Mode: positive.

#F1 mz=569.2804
major (40-100%) at m/z 121.0652 [C8H9O+], 217.1224 [C14H17O2+], 235.1331 [C14H19O3+], 253.1438 [C14H21O4+].
moderate (10-40%) at m/z 81.0705 [C6H9+], 93.0705 [C7H9+], 95.0862 [C7H11+], 97.0654 [C6H9O+], 105.0703 [C8H9+], 127.0396 [C6H7O3+], 147.1169 [C11H15+], 175.1116 [C12H15O+], 189.1278 [C13H17O+], 193.1224 [C12H17O2+].
Call: Ion C25H45O14+; neutral C25H44O14, RDBE 4; structure open. Collision energy 27.5.

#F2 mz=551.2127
major (40-100%) at m/z 105.0703 [C8H9+], 133.0650 [C9H9O+], 161.0599 [C10H9O2+], 191.0704 [C11H11O3+], 193.0862 [C11H13O3+].
moderate (10-40%) at m/z 79.0549 [C6H7+], 103.0547 [C8H7+], 115.0546 [C9H7+], 131.0492 [C9H7O+], 163.0755 [C10H11O2+].
minor (0-10%) at m/z 118.0416, 148.0518, 227.1649 [C13H23O3+], 551.2109 [C27H35O12+ (precursor)].
Call: Composition C27H35O12+; not identified further. (p = 1.00). Collision energy 27.5.

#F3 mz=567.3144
major (40-100%) at m/z 567.3164 [C28H48NaO10+ (precursor)].
moderate (10-40%) at m/z 283.1517 [C13H24NaO5+].
minor (0-10%) at m/z 67.0550 [C5H7+], 79.0551 [C6H7+], 81.0343 [C5H5O+], 81.0705 [C6H9+], 91.0547 [C7H7+], 93.0705 [C7H9+], 95.0497 [C6H7O+], 105.0702 [C8H9+], 133.1014 [C10H13+], 184.0734 [C9H12O4+•], 251.1251 [C12H20NaO4+], 339.1788 [C16H28NaO6+].
Call: Ion C28H48NaO10+, likely [M+Na]+ of C28H48O10; structure open. (p = 0.93). Collision energy 27.5.

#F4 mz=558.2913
major (40-100%) at m/z 85.0291 [C4H5O2+], 121.1015 [C9H13+], 275.2008 [C18H27O2+], 293.2111 [C18H29O3+].
moderate (10-40%) at m/z 67.0552 [C5H7+], 69.0343 [C4H5O+], 81.0706 [C6H9+], 85.0655 [C5H9O+], 93.0705 [C7H9+], 95.0861 [C7H11+], 107.0860 [C8H11+], 119.0859 [C9H11+], 127.0392 [C6H7O3+], 145.1013 [C11H13+].
Call: Ion C27H44NO11+, likely [M+NH4]+ of C27H40O11; structure open. (p = 0.96). Collision energy 27.5.

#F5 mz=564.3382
major (40-100%) at m/z 67.0551 [C5H7+], 79.0550 [C6H7+], 81.0706 [C6H9+], 93.0705 [C7H9+], 97.0654 [C6H9O+], 269.1749 [C15H25O4+], 349.2374.
moderate (10-40%) at m/z 69.0708 [C5H9+], 91.0548 [C7H7+], 107.0860 [C8H11+], 177.1275 [C12H17O+], 255.1592 [C14H23O4+], 355.1544, 367.2481 [C21H35O5+].
Call: Ion C27H50NO11+, likely [M+NH4]+ of C27H46O11; structure open. (p = 0.94). Collision energy 27.5.

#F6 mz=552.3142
major (40-100%) at m/z 86.0971 [C5H12N+], 110.0717 [C5H8N3+], 156.0770 [C6H10N3O2+], 552.3146 [C25H42N7O7+ (precursor)].
moderate (10-40%) at m/z 70.0660 [C4H8N+], 88.0763 [C4H10NO+], 114.0554 [C5H8NO2+], 269.1610, 284.1608 [C13H22N3O4+], 354.2643 [C20H36NO4+], 390.2854.
minor (0-10%) at m/z 69.0707 [C5H9+], 143.1181 [C7H15N2O+], 336.2536 [C20H34NO3+].
Call: Ion C25H42N7O7+, likely [M+H]+ of C25H41N7O7; structure open. Class: Polypeptides. (p = 0.94). Collision energy 27.5.

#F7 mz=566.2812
major (40-100%) at m/z 83.0499 [C5H7O+], 97.0653 [C6H9O+], 105.0704 [C8H9+], 125.0600 [C7H9O2+], 143.0704 [C7H11O3+], 145.1013 [C11H13+], 173.0963 [C12H13O+], 184.0736 [C9H12O4+•], 187.1120 [C13H15O+], 205.1226 [C13H17O2+], 215.1069 [C14H15O2+], 233.1174 [C14H17O3+], 251.1279 [C14H19O4+].
moderate (10-40%) at m/z 159.1169 [C12H15+].
Call: Formula only (level 4): ion C25H44NO13+; adduct uncertain. Collision energy 27.5.

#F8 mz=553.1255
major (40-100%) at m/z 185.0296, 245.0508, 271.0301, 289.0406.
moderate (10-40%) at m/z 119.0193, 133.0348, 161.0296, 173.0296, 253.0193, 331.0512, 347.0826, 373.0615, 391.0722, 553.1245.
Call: Not annotated. Collision energy 27.5.

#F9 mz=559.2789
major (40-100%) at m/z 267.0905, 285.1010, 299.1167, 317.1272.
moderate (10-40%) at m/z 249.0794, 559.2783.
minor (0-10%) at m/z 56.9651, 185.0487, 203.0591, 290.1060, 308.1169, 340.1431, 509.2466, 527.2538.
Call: Not annotated. Collision energy 27.5.

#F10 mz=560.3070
major (40-100%) at m/z 85.0655 [C5H9O+], 99.0810 [C6H11O+], 259.2058 [C18H27O+], 525.2705 [C27H41O10+].
moderate (10-40%) at m/z 67.0551 [C5H7+], 69.0344 [C4H5O+], 81.0342 [C5H5O+], 85.0292 [C4H5O2+], 105.0702 [C8H9+], 121.1017 [C9H13+], 127.0392 [C6H7O3+], 147.1171 [C11H15+], 151.0755 [C9H11O2+], 399.1081.
Call: Ion C27H46NO11+, likely [M+NH4]+ of C27H42O11; structure open. (p = 0.97). Collision energy 27.5.

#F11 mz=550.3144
major (40-100%) at m/z 184.0735 [C5H15NO4P+].
moderate (10-40%) at m/z 86.0971 [C5H12N+], 125.0001 [C2H6O4P+].
minor (0-10%) at m/z 60.0817 [C3H10N+], 71.0738, 98.9847, 104.1075 [C5H14NO+], 532.3040, 550.3141 [C26H49NO9P+ (precursor)].
Call: Composition C26H49NO9P+; not identified further. Class: Glycerophospholipids. (p = 0.93). Collision energy 27.5.

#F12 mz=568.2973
major (40-100%) at m/z 104.0710, 133.1014 [C10H13+], 173.1326 [C13H17+], 191.1430 [C13H19O+], 209.1538 [C13H21O2+], 227.1641 [C13H23O3+].
moderate (10-40%) at m/z 85.0291 [C4H5O2+], 93.0706 [C7H9+], 95.0496 [C6H7O+], 107.0863 [C8H11+], 109.0653 [C7H9O+], 109.1016 [C8H13+], 121.1013 [C9H13+], 550.2878 [C25H44NO12+].
Call: Composition C25H46NO13+; not identified further. (p = 1.00). Collision energy 27.5.

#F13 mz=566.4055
major (40-100%) at m/z 79.0550 [C6H7+], 93.0705 [C7H9+], 107.0860 [C8H11+], 121.1015 [C9H13+], 135.1170 [C10H15+], 291.2321 [C19H31O2+].
moderate (10-40%) at m/z 67.0551 [C5H7+], 81.0706 [C6H9+], 91.0549 [C7H7+], 95.0862 [C7H11+], 105.0703 [C8H9+], 119.0860 [C9H11+], 133.1015 [C10H13+], 149.1326 [C11H17+].
Call: Ion C32H56NO7+, likely [M+NH4]+ of C32H52O7; structure open. Class: Fatty Acyls. (p = 0.95). Collision energy 27.5.

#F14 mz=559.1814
major (40-100%) at m/z 137.0598 [C8H9O2+], 311.1277 [C19H19O4+].
moderate (10-40%) at m/z 85.0291 [C4H5O2+], 109.0290 [C6H5O2+], 127.0391 [C6H7O3+], 175.0754 [C11H11O2+], 191.0856 [C15H11+], 219.0806 [C16H11O+], 251.1068 [C17H15O2+], 279.1017 [C18H15O3+], 303.1015 [C20H15O3+], 323.1281 [C20H19O4+], 335.1282 [C21H19O4+], 353.1385 [C21H21O5+].
Call: Composition C28H31O12+; not identified further. (p = 0.96). Collision energy 27.5.

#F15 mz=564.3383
major (40-100%) at m/z 67.0551 [C5H7+], 79.0549 [C6H7+], 81.0706 [C6H9+], 93.0705 [C7H9+], 255.1593 [C14H23O4+], 269.1749 [C15H25O4+], 349.2376.
moderate (10-40%) at m/z 69.0707 [C5H9+], 91.0549 [C7H7+], 95.0861 [C7H11+], 97.0653 [C6H9O+], 105.0704 [C8H9+], 107.0860 [C8H11+], 275.2006 [C18H27O2+].
Call: Ion C27H50NO11+, likely [M+NH4]+ of C27H46O11; structure open. (p = 0.95). Collision energy 27.5.

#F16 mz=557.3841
major (40-100%) at m/z 539.3738 [C34H51O5+], 557.3848 [C34H53O6+ (precursor)].
moderate (10-40%) at m/z 67.0551 [C5H7+], 79.0550 [C6H7+], 81.0706 [C6H9+], 91.0549 [C7H7+], 93.0705 [C7H9+], 95.0862 [C7H11+], 105.0704 [C8H9+], 119.0860 [C9H11+], 131.0859 [C10H11+], 145.1013 [C11H13+], 447.3268 [C31H43O2+], 465.3376 [C31H45O3+].
Call: Composition C34H53O6+; not identified further. (p = 1.00). Collision energy 27.5.

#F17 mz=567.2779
major (40-100%) at m/z 567.2764 [C27H44NaO11+ (precursor)].
moderate (10-40%) at m/z 549.2675 [C27H42NaO10+].
minor (0-10%) at m/z 67.0549 [C5H7+], 81.0341 [C5H5O+], 109.1014 [C8H13+], 184.0729, 203.0525 [C6H12NaO6+], 259.0781, 331.1010 [C12H20NaO9+], 373.1463, 387.2143 [C21H32NaO5+], 405.2217, 455.1882, 469.2035.
Call: Ion C27H44NaO11+, likely [M+Na]+ of C27H44O11; structure open. (p = 0.97). Collision energy 27.5.

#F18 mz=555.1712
major (40-100%) at m/z 223.0602 [C11H11O5+].
minor (0-10%) at m/z 97.0290, 107.0496 [C7H7O+], 127.0393, 162.0314, 163.0390 [C9H7O3+], 190.0262, 207.0291, 208.0367.
Call: Composition C25H31O14+; not identified further. (p = 0.96). Collision energy 27.5.

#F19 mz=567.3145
major (40-100%) at m/z 567.3162 [C28H48NaO10+ (precursor)].
moderate (10-40%) at m/z 283.1519 [C13H24NaO5+].
minor (0-10%) at m/z 67.0550 [C5H7+], 79.0551 [C6H7+], 81.0342 [C5H5O+], 81.0706 [C6H9+], 85.0292 [C4H5O2+], 91.0548 [C7H7+], 93.0705 [C7H9+], 95.0497 [C6H7O+], 105.0705 [C8H9+], 119.0862 [C9H11+], 307.1537 [C17H23O5+], 339.1779 [C16H28NaO6+].
Call: Ion C28H48NaO10+, likely [M+Na]+ of C28H48O10; structure open. (p = 0.94). Collision energy 27.5.

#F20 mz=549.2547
major (40-100%) at m/z 83.0498 [C5H7O+], 97.0654 [C6H9O+], 105.0704 [C8H9+], 125.0601 [C7H9O2+], 143.0705 [C7H11O3+], 145.1013 [C11H13+], 159.1174 [C12H15+], 173.0963 [C12H13O+], 187.1122 [C13H15O+], 205.1225 [C13H17O2+], 215.1070 [C14H15O2+], 233.1173 [C14H17O3+], 251.1282 [C14H19O4+], 301.0708 [C16H13O6+].
Call: Ion C25H41O13+, likely [M+H]+ of C25H40O13; structure open. (p = 0.95). Collision energy 27.5.

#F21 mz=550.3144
major (40-100%) at m/z 184.0735 [C5H15NO4P+].
moderate (10-40%) at m/z 86.0971 [C5H12N+], 125.0001 [C2H6O4P+].
minor (0-10%) at m/z 60.0817 [C3H10N+], 71.0737, 98.9846, 104.1075, 532.3041 [C26H47NO8P+], 550.3146 [C26H49NO9P+ (precursor)].
Call: Composition C26H49NO9P+; not identified further. (p = 0.93). Collision energy 27.5.

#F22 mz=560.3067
major (40-100%) at m/z 119.0859 [C9H11+], 363.2167 [C21H31O5+].
moderate (10-40%) at m/z 55.0551 [C4H7+], 67.0551 [C5H7+], 85.0655 [C5H9O+], 91.0549 [C7H7+], 97.1018 [C7H13+], 107.0860 [C8H11+], 125.0964 [C8H13O+], 189.1122 [C9H17O4+], 227.1277 [C12H19O4+], 271.1695 [C18H23O2+], 277.2163 [C18H29O2+], 345.2064.
Call: Ion C27H46NO11+, likely [M+NH4]+ of C27H42O11; structure open. (p = 0.97). Collision energy 27.5.

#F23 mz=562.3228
major (40-100%) at m/z 133.1014 [C10H13+], 253.1437 [C14H21O4+], 365.2325 [C21H33O5+].
moderate (10-40%) at m/z 67.0551 [C5H7+], 79.0550 [C6H7+], 81.0343 [C5H5O+], 81.0706 [C6H9+], 91.0549 [C7H7+], 93.0705 [C7H9+], 105.0704 [C8H9+], 107.0860 [C8H11+], 109.1016 [C8H13+], 151.1121 [C10H15O+], 291.1960 [C18H27O3+].
Call: Ion C27H48NO11+, likely [M+NH4]+ of C27H44O11; structure open. (p = 0.99). Collision energy 27.5.

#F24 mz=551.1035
major (40-100%) at m/z 303.0500 [C15H11O7+].
minor (0-10%) at m/z 69.0343 [C4H5O+], 71.0500 [C4H7O+], 81.0342 [C5H5O+], 85.0291 [C4H5O2+], 87.0083 [C3H3O3+], 97.0290 [C5H5O2+], 104.0710, 109.0290 [C6H5O2+], 127.0393 [C6H7O3+], 137.0234 [C7H5O3+], 153.0182 [C7H5O4+], 159.0289 [C6H7O5+], 229.0501 [C13H9O4+].
Call: Level 2: Quercetin 3-O-malonylglucoside | C24H22O15 | [M+H]+ | O=C(O)CC(=O)OCC1OC(Oc2c(-c3ccc(O)c(O)c3)oc3cc(O)cc(O)c3c2=O)C(O)C(O)C1O Isomers are not excluded. Collision energy 27.5.

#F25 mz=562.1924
major (40-100%) at m/z 145.0286 [C9H5O2+], 177.0548 [C10H9O3+], 314.1387 [C18H20NO4+].
moderate (10-40%) at m/z 117.0339 [C8H5O+], 121.0651 [C8H9O+], 386.1447 [C17H24NO9+].
minor (0-10%) at m/z 69.0344 [C4H5O+], 81.0342 [C5H5O+], 85.0291 [C4H5O2+], 89.0392 [C7H5+], 91.0548, 109.0289, 127.0395 [C6H7O3+], 149.0600 [C9H9O2+].
Call: Ion C27H32NO12+, likely [M+H]+ of C27H31NO12; structure open. (p = 0.97). Collision energy 27.5.

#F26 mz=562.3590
major (40-100%) at m/z 81.0342 [C5H5O+], 267.1594 [C15H23O4+], 459.2745 [C27H39O6+], 477.2851 [C27H41O7+].
moderate (10-40%) at m/z 67.0551 [C5H7+], 81.0706 [C6H9+], 83.0862 [C6H11+], 91.0549 [C7H7+], 95.0498 [C6H7O+], 105.0704 [C8H9+], 119.0859 [C9H11+], 193.1226 [C12H17O2+], 211.1331 [C12H19O3+], 285.1695 [C15H25O5+].
Call: Ion C28H52NO10+, likely [M+NH4]+ of C28H48O10; structure open. (p = 0.98). Collision energy 27.5.

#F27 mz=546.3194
major (40-100%) at m/z 405.3002 [C25H41O4+].
moderate (10-40%) at m/z 81.0706 [C6H9+], 123.0808 [C8H11O+], 179.1432 [C12H19O+], 331.2635 [C22H35O2+].
minor (0-10%) at m/z 67.0551 [C5H7+], 69.0707 [C5H9+], 93.0705 [C7H9+], 95.0861 [C7H11+], 107.0861 [C8H11+], 119.0860 [C9H11+], 133.1013 [C10H13+], 135.0807 [C9H11O+], 289.2169 [C19H29O2+].
Call: Composition C27H49NO8P+; not identified further. (p = 0.96). Collision energy 27.5.

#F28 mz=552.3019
major (40-100%) at m/z 175.1482 [C13H19+].
moderate (10-40%) at m/z 88.0763, 119.0858 [C9H11+], 133.1013 [C10H13+], 193.1589 [C13H21O+].
minor (0-10%) at m/z 69.0707 [C5H9+], 70.0659, 85.0290, 95.0860 [C7H11+], 105.0704 [C8H9+], 109.1015 [C8H13+], 147.1168 [C11H15+], 354.2639 [C20H36NO4+], 390.2852 [C20H40NO6+].
Call: Ion C25H46NO12+, likely [M+NH4]+ of C25H42O12; structure open. (p = 0.97). Collision energy 27.5.
Ranked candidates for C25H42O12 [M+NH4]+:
  0.23 CC1=C(C=CC(C)OC2OC(CO)C(O)C(O)C2O)C(C)(C)CC(OC2OC(CO)C(O)C(O)C2O)C1
  0.06 3-hydroxy-beta-ionol 3-[glucosyl-(1->6)-glucoside], CC1=C(C=CC(C)O)C(C)(C)CC(OC2OC(COC3OC(CO)C(O)C(O)C3O)C(O)C(O)C2O)C1
  0.71 not listed

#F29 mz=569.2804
major (40-100%) at m/z 121.0652 [C8H9O+], 217.1224 [C14H17O2+], 235.1331 [C14H19O3+], 253.1438 [C14H21O4+].
moderate (10-40%) at m/z 81.0705 [C6H9+], 93.0705 [C7H9+], 95.0862 [C7H11+], 97.0654 [C6H9O+], 105.0703 [C8H9+], 127.0396 [C6H7O3+], 147.1169 [C11H15+], 175.1116 [C12H15O+], 189.1278 [C13H17O+], 193.1224 [C12H17O2+].
Call: Formula only (level 4): C25H44O14, [M+H]+. Collision energy 27.5.

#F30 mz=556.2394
major (40-100%) at m/z 137.0599 [C8H9O2+], 189.0911 [C12H13O2+].
moderate (10-40%) at m/z 70.0660, 85.0290 [C4H5O2+], 129.0702 [C10H9+], 131.0496 [C9H7O+], 157.0647 [C11H9O+], 163.0754 [C10H11O2+], 175.0754 [C11H11O2+], 187.0755 [C12H11O2+], 193.0499 [C10H9O4+], 311.1282, 323.1280, 341.1383.
Call: Composition C26H38NO12+; not identified further. (p = 1.00). Collision energy 27.5.

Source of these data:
Source given for the study: Calystegia hederacea
Mass spectrometer: Q Exactive
Project: Reference metabolome of Calystegia hederacea, several tissues, redundant spectra removed
